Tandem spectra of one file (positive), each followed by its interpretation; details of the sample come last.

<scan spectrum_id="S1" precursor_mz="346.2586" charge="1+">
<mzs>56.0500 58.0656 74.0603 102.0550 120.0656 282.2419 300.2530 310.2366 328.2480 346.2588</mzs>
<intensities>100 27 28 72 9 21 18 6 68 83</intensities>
<ion>"C3H6N+" "C3H8N+" "C3H8NO+" "C4H8NO2+" "C4H10NO3+" "C17H32NO2+ loss of CH2O2 + H2O" "C17H34NO3+ loss of CH2O2" "C18H32NO3+ loss of 2 H2O" "C18H34NO4+ loss of H2O" "precursor"</ion>
</scan>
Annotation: Ion C18H36NO5+, likely [M+H]+ of C18H35NO5; structure open. Estimated probability 0.94. Retention time: 271 s.

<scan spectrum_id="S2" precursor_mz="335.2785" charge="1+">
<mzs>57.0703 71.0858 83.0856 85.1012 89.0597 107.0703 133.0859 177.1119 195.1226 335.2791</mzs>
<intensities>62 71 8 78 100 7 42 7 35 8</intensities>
<ion>"C4H9+" "C5H11+" "C6H11+" "C6H13+" "" "C4H11O3+" "" "" "C8H19O5+" "precursor"</ion>
</scan>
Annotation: Composition C18H39O5+; not identified further. Estimated probability 1.00. Retention time: 352 s.

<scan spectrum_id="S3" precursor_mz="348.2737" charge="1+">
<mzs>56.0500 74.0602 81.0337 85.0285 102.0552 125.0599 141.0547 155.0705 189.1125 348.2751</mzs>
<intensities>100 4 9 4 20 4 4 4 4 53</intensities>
<ion>"C3H6N+" "" "C5H5O+" "" "C4H8NO2+" "" "C7H9O3+" "C8H11O3+" "C9H17O4+" "precursor"</ion>
</scan>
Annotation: Best ion formula, uncertain: C18H38NO5+. Class: Carboxylic acids and derivatives. Estimated probability 0.88. Retention time: 300 s.

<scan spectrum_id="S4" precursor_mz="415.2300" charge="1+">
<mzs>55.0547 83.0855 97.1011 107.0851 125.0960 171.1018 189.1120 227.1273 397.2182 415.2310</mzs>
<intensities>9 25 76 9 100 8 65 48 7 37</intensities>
<ion>"C4H7+" "C6H11+" "C7H13+" "C8H11+" "C8H13O+" "C9H15O3+" "C9H17O4+" "C12H19O4+" "" "precursor"</ion>
</scan>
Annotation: Composition C21H35O8+; not identified further. Estimated probability 0.96. Retention time: 277 s.

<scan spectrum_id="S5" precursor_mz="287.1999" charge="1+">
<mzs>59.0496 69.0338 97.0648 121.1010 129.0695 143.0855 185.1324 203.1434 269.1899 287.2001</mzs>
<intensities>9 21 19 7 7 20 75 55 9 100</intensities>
<ion>"C3H7O+" "C4H5O+" "C6H9O+" "C9H13+" "C10H9+" "C11H11+" "C14H17+" "C14H19O+ loss of C5H8O" "C19H25O+ loss of H2O" "precursor"</ion>
</scan>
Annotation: Best ion formula, uncertain: C19H27O2+. Estimated probability 0.86. Retention time: 317 s.

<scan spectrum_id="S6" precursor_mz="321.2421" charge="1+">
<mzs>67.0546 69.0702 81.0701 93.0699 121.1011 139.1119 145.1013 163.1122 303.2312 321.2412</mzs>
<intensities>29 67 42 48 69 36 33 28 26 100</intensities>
<ion>"C5H7+" "C5H9+" "C6H9+" "C7H9+" "C9H13+" "C9H15O+" "C11H13+" "C11H15O+" "C20H31O2+ loss of H2O" "precursor"</ion>
</scan>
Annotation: Composition C20H33O3+; not identified further. Estimated probability 0.99. Retention time: 345 s.

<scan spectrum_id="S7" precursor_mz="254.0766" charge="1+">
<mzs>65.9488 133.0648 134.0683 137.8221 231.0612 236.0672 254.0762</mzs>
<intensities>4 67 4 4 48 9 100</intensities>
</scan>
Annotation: Unassigned. Retention time: 248 s.

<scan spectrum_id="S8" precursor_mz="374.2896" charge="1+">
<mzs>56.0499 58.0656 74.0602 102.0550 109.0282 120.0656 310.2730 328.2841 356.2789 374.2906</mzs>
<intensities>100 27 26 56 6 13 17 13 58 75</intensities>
<ion>"C3H6N+" "C3H8N+" "C3H8NO+" "C4H8NO2+" "C6H5O2+" "C4H10NO3+" "C19H36NO2+ loss of CH2O2 + H2O" "C19H38NO3+ loss of CH2O2" "C20H38NO4+ loss of H2O" "precursor"</ion>
</scan>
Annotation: Ion C20H40NO5+, likely [M+H]+ of C20H39NO5; structure open. Class: Carboxylic acids and derivatives. Estimated probability 0.98. Retention time: 303 s.

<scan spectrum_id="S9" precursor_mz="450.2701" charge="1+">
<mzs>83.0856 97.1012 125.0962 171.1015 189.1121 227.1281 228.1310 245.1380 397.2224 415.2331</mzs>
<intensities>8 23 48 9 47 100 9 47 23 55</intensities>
<ion>"C6H11+" "C7H13+" "C8H13O+" "C9H15O3+" "C9H17O4+" "C12H19O4+" "" "C12H21O5+" "C21H33O7+ loss of 2 H2O + NH3" "C21H35O8+ loss of H2O + NH3"</ion>
</scan>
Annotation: Best ion formula, uncertain: C21H40NO9+. Retention time: 277 s.

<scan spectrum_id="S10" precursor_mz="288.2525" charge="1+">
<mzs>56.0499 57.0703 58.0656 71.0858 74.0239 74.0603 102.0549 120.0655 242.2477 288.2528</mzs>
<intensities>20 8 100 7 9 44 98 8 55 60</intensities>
<ion>"C3H6N+" "C4H9+" "C3H8N+" "C5H11+" "C2H4NO2+" "C3H8NO+" "C4H8NO2+" "C4H10NO3+" "C15H32NO+ loss of CH2O2" "precursor"</ion>
</scan>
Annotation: Ion C16H34NO3+, likely [M+H]+ of C16H33NO3; structure open. Estimated probability 0.95. Retention time: 325 s.

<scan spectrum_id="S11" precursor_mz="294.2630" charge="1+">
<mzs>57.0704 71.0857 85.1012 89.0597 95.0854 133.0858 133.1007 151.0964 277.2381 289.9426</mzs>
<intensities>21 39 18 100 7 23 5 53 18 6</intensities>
<ion>"C4H9+" "C5H11+" "C6H13+" "" "C7H11+" "" "C10H13+" "C6H15O4+" "C15H33O4+ loss of NH3" ""</ion>
</scan>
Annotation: Ion C15H36NO4+, likely [M+NH4]+ of C15H32O4; structure open. Class: Organooxygen compounds. Estimated probability 0.96. Retention time: 347 s.
Chance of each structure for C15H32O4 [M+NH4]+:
2-[2-(2-nonoxyethoxy)ethoxy]ethanol, CCCCCCCCCOCCOCCOCCO: 0.49
2-[2-[2-(7-methyloctoxy)ethoxy]ethoxy]ethanol, CC(C)CCCCCCOCCOCCOCCO: 0.04
2-[2-[2-(6-methyloctoxy)ethoxy]ethoxy]ethanol, CCC(C)CCCCCOCCOCCOCCO: 0.04
not listed: 0.43

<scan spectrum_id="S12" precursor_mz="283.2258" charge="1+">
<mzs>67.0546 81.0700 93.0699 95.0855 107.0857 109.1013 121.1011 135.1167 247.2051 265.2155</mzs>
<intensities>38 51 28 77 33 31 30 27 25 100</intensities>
<ion>"C5H7+" "C6H9+" "C7H9+" "C7H11+" "C8H11+" "C8H13+" "C9H13+" "C10H15+" "C17H27O+ loss of 2 H2O" "C17H29O2+ loss of H2O"</ion>
</scan>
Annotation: Composition C17H31O3+; not identified further. Estimated probability 0.98. Retention time: 312 s.

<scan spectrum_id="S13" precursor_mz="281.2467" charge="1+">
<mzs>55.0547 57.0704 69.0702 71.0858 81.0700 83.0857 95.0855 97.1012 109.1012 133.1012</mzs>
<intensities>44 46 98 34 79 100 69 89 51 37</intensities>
<ion>"C4H7+" "C4H9+" "C5H9+" "C5H11+" "C6H9+" "C6H11+" "C7H11+" "C7H13+" "C8H13+" "C10H13+"</ion>
</scan>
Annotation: Composition C18H33O2+; not identified further. Estimated probability 1.00. Retention time: 346 s.

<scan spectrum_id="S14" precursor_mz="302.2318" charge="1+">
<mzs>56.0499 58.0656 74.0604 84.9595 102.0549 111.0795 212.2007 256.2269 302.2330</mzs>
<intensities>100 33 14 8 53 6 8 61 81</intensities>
<ion>"C3H6N+" "C3H8N+" "C3H8NO+" "" "C4H8NO2+" "C7H11O+" "C13H26NO+ loss of C3H6O3" "C15H30NO2+ loss of CH2O2" "precursor"</ion>
</scan>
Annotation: Formula C16H31NO4 ([M+H]+), rings plus double bonds: 2. No structure assigned. Retention time: 240 s.

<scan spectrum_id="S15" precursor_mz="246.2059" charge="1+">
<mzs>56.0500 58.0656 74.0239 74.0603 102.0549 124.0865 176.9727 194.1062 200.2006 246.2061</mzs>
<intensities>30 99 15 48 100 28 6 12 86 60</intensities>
<ion>"C3H6N+" "C3H8N+" "C2H4NO2+" "C3H8NO+" "C4H8NO2+" "" "" "" "C12H26NO+ loss of CH2O2" "precursor"</ion>
</scan>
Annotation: Ion C13H28NO3+, likely [M+H]+ of C13H27NO3; structure open. Estimated probability 0.99. Retention time: 266 s.

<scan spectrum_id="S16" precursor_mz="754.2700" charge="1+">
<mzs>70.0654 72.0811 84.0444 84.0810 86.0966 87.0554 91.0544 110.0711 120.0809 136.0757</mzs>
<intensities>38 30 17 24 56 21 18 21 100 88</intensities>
<ion>"C4H8N+" "C4H10N+" "C4H6NO+" "C5H10N+" "C5H12N+" "C3H7N2O+" "C7H7+" "C5H8N3+" "C8H10N+" "C8H10NO+"</ion>
</scan>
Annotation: Formula only (level 4): C26H47N3O22, [M+H]+. Retention time: 252 s.

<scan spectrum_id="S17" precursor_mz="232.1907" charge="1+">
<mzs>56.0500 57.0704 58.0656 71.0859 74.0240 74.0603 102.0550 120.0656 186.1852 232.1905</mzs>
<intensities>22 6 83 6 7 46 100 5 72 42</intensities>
<ion>"C3H6N+" "C4H9+" "C3H8N+" "C5H11+" "C2H4NO2+" "C3H8NO+" "C4H8NO2+" "C4H10NO3+" "C11H24NO+ loss of CH2O2" "precursor"</ion>
</scan>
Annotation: Ion C12H26NO3+, likely [M+H]+ of C12H25NO3; structure open. Estimated probability 1.00. Retention time: 243 s.
Chance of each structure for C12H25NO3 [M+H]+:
2-amino-4-octoxybutanoic acid, CCCCCCCCOCCC(N)C(=O)O: 0.41
not listed: 0.59

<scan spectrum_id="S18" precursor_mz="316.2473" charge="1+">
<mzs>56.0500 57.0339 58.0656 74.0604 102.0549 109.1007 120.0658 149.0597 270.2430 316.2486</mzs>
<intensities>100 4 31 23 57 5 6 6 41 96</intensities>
<ion>"C3H6N+" "C3H5O+" "C3H8N+" "C3H8NO+" "C4H8NO2+" "C8H13+" "C4H10NO3+" "C9H9O2+" "C16H32NO2+ loss of CH2O2" "precursor"</ion>
</scan>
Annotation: Composition C17H34NO4+; not identified further. Estimated probability 1.00. Retention time: 261 s.

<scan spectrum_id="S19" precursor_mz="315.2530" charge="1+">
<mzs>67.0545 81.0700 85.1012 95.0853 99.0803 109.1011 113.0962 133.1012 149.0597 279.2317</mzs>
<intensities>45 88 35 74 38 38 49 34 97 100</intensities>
<ion>"C5H7+" "C6H9+" "C6H13+" "C7H11+" "C6H11O+" "C8H13+" "C7H13O+" "C10H13+" "" "C18H31O2+ loss of 2 H2O"</ion>
</scan>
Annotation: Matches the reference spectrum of FA 18:1;O2: C18H34O4, ion [M+H]+. The places of the oxygens and of any double bond are not determined. Retention time: 330 s.

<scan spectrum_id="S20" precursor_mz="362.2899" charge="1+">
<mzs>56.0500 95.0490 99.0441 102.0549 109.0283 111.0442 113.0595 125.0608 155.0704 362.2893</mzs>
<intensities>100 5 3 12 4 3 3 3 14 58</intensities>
<ion>"C3H6N+" "C6H7O+" "" "C4H8NO2+" "" "" "" "" "C8H11O3+" "precursor"</ion>
</scan>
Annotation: Best ion formula, uncertain: C19H40NO5+. Estimated probability 0.79. Retention time: 325 s.

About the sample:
Organism: Homo sapiens
Instrument: Q Exactive
Preparation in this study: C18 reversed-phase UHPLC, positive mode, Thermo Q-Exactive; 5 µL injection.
Sample: method: C18 reversed-phase, positive mode, Q Exactive; time: waking
Study: SEED - - part 1 Jan 2018
Tags: SEED, Human
